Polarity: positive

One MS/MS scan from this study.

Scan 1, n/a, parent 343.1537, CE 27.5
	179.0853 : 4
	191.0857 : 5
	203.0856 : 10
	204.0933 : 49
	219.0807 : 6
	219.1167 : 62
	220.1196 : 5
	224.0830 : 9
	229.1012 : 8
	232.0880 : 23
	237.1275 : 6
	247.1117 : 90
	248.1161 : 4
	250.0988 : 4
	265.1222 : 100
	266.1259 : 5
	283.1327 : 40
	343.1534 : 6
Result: Composition C20H23O5+; not identified further.
